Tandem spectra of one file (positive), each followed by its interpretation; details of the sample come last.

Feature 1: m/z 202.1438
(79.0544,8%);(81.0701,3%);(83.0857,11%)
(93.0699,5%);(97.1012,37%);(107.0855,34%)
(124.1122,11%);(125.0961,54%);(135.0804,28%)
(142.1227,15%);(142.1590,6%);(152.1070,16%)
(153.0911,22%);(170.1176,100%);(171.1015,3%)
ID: Ion formula C10H20NO3+; adduct and structure open. Elutes at 327 s.

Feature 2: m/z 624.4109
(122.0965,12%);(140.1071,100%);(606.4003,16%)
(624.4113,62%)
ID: Formula C34H57NO9 ([M+H]+), rings plus double bonds: 7. No structure assigned. Elutes at 330 s.

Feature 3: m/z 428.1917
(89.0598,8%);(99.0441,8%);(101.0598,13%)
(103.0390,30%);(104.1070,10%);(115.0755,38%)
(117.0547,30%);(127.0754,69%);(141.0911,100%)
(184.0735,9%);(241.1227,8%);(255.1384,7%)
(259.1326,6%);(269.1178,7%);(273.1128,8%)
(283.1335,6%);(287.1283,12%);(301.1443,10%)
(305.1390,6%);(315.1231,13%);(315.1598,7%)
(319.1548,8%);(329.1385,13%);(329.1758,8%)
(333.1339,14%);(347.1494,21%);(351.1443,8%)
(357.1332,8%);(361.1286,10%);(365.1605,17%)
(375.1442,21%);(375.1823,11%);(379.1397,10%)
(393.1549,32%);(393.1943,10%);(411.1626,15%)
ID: Ion formula C20H30NO9+; adduct and structure open. Elutes at 330 s.

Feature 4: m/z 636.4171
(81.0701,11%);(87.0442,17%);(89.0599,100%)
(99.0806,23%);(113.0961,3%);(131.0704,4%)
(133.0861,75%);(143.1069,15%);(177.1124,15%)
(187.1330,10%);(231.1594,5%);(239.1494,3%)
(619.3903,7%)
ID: C28H62NO14+; most likely C28H58O14 as [M+NH4]+. No structure assigned. Elutes at 321 s.

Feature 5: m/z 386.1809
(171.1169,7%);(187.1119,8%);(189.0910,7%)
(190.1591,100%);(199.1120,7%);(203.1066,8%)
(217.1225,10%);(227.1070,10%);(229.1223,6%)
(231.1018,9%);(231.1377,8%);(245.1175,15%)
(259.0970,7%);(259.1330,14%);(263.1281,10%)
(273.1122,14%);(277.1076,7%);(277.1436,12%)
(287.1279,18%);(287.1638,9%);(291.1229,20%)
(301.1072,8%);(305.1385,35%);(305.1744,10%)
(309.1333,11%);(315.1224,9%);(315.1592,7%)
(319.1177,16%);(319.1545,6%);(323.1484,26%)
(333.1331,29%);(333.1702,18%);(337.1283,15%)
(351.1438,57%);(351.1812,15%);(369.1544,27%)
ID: Ion formula C18H28NO8+; adduct and structure open. Elutes at 330 s.

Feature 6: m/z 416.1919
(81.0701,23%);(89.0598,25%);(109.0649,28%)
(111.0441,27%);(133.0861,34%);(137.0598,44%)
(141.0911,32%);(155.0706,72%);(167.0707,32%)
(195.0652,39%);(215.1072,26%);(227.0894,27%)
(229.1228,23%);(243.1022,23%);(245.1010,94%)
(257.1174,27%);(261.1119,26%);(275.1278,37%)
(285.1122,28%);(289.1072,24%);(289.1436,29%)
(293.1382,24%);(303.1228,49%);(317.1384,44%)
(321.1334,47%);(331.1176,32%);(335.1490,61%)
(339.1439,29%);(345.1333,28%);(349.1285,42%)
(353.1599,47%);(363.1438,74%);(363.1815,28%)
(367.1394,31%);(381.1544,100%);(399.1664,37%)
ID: C19H30NO9+; most likely C19H26O9 as [M+NH4]+. No structure assigned. Elutes at 322 s.

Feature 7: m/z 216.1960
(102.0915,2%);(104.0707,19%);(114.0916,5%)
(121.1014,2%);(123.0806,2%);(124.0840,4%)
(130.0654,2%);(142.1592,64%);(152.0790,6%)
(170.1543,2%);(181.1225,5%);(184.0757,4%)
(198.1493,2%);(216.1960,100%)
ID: C12H26NO2+; most likely C12H25NO2 as [M+H]+. No structure assigned. Class: Carboxylic acids and derivatives. Elutes at 331 s.

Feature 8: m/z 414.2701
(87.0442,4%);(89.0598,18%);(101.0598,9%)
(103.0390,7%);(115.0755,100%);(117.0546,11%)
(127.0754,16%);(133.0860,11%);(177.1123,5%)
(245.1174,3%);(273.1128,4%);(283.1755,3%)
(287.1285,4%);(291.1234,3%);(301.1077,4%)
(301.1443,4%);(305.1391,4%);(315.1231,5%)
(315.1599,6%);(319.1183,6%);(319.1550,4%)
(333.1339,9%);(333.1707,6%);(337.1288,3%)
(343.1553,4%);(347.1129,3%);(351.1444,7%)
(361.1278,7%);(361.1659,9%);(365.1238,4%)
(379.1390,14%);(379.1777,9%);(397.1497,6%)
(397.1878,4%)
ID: C18H40NO9+; most likely C18H36O9 as [M+NH4]+. No structure assigned. Elutes at 317 s.

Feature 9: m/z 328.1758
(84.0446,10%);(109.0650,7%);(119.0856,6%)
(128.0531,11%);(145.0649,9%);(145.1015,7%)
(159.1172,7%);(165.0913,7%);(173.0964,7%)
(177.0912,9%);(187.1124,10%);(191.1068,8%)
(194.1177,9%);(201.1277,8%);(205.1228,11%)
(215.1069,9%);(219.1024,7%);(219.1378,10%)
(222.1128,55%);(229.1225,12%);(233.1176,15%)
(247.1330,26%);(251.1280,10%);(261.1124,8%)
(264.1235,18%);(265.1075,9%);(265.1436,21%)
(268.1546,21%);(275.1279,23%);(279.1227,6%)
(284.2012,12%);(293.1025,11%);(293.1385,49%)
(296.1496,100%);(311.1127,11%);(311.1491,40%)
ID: Ion formula C16H26NO6+; adduct and structure open. Elutes at 321 s.

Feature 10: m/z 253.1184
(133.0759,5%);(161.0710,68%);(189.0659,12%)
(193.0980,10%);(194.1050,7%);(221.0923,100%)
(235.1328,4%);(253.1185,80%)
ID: C12H17N2O4+; most likely C12H16N2O4 as [M+H]+. No structure assigned. Elutes at 330 s.
Possible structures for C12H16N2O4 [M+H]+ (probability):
  methyl 3-[5-(3-methoxy-3-oxopropyl)pyrazin-2-yl]propanoate, COC(=O)CCc1cnc(CCC(=O)OC)cn1: 11%
  other: 89%

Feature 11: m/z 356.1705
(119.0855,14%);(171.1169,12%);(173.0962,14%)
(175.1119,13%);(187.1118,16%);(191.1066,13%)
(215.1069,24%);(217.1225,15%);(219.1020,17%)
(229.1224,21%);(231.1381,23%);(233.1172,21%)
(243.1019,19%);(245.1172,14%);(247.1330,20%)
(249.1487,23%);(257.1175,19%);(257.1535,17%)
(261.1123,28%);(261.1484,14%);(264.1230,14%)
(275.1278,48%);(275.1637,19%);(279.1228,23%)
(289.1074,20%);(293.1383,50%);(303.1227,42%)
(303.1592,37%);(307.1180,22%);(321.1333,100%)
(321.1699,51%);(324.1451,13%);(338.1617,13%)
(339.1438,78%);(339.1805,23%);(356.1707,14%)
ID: C17H26NO7+; most likely C17H22O7 as [M+NH4]+. No structure assigned. Elutes at 329 s.

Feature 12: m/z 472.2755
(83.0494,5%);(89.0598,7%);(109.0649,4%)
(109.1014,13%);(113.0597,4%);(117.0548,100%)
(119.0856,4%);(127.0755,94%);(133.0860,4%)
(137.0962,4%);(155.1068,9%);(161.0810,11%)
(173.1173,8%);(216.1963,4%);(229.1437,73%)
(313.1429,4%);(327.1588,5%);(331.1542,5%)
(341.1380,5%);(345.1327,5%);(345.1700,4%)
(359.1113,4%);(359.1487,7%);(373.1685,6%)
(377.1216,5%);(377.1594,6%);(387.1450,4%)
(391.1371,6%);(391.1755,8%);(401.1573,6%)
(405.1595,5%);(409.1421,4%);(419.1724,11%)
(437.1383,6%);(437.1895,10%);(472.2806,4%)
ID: C20H42NO11+; most likely C20H38O11 as [M+NH4]+. No structure assigned. Elutes at 322 s.

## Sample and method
Source given for the study: Ocean Environmental Samples
Instrument: Q Exactive
Method: Q Exactive
Data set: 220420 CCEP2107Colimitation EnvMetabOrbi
Keywords: Ocean
Accession: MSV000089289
